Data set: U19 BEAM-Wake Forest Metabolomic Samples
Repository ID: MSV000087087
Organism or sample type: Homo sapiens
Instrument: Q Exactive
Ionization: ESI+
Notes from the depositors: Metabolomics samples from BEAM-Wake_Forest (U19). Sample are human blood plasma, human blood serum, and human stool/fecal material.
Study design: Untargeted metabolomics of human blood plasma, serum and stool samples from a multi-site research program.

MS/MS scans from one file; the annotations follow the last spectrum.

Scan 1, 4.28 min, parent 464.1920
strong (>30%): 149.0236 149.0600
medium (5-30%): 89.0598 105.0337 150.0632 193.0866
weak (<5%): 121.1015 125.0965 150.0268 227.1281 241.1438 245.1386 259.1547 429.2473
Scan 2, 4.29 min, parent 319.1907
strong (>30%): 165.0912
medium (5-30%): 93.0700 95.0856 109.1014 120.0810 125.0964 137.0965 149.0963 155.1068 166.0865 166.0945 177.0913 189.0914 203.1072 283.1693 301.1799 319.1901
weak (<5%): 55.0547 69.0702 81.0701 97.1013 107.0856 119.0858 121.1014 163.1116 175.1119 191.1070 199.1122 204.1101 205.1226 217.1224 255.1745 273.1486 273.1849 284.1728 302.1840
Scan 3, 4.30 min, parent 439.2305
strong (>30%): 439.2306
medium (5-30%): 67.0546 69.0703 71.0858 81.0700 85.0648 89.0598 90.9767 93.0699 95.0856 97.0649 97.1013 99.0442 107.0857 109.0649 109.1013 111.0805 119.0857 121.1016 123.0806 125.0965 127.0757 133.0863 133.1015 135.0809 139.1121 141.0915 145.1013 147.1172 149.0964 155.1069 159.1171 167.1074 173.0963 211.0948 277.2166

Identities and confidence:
1 (464.1920): Likely formula C23H26O9 ([M+NH4]+, ion C23H30NO9+). Class: Benzene and substituted derivatives.
Candidates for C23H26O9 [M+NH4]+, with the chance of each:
O=C(OCCOCCOC(=O)c1ccccc1C(=O)OCCOCCO)c1ccccc1 (in silico) 23%
not listed 77%
Annotated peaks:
193.0866 C11H13O3+
149.0600 C9H9O2+
149.0236 C8H5O3+
105.0337 C7H5O+
89.0598 C4H9O2+
2 (319.1907): Ion formula C19H27O4+; adduct and structure open. (p = 1.00).
Annotated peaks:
319.1901 C19H27O4+ (precursor)
301.1799 C19H25O3+
283.1693 C19H23O2+
273.1486 C17H21O3+
205.1226 C13H17O2+
203.1072 C13H15O2+
191.1070 C12H15O2+
189.0914 C12H13O2+
177.0913 C11H13O2+
165.0912 C10H13O2+
155.1068 C9H15O2+
149.0963 C10H13O+
137.0965 C9H13O+
125.0964 C8H13O+
109.1014 C8H13+
97.1013 C7H13+
95.0856 C7H11+
93.0700 C7H9+
3 (439.2305): Ion formula C21H36NaO8+; adduct and structure open. This ion alone may not settle the call.
Annotated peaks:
439.2306 C21H36NaO8+ (precursor)
277.2166 C18H29O2+
211.0948 C9H16NaO4+
173.0963 C12H13O+
167.1074 C10H15O2+
159.1171 C12H15+
155.1069 C9H15O2+
149.0964 C10H13O+
147.1172 C11H15+
145.1013 C11H13+
141.0915 C8H13O2+
139.1121 C9H15O+
135.0809 C9H11O+
133.1015 C10H13+
133.0863 C6H13O3+
127.0757 C7H11O2+
125.0965 C8H13O+
123.0806 C8H11O+
121.1016 C9H13+
119.0857 C9H11+
111.0805 C7H11O+
109.1013 C8H13+
109.0649 C7H9O+
107.0857 C8H11+
99.0442 C5H7O2+
97.1013 C7H13+
97.0649 C6H9O+
95.0856 C7H11+
93.0699 C7H9+
89.0598 C4H9O2+
85.0648 C5H9O+
81.0700 C6H9+
71.0858 C5H11+
69.0703 C5H9+
67.0546 C5H7+
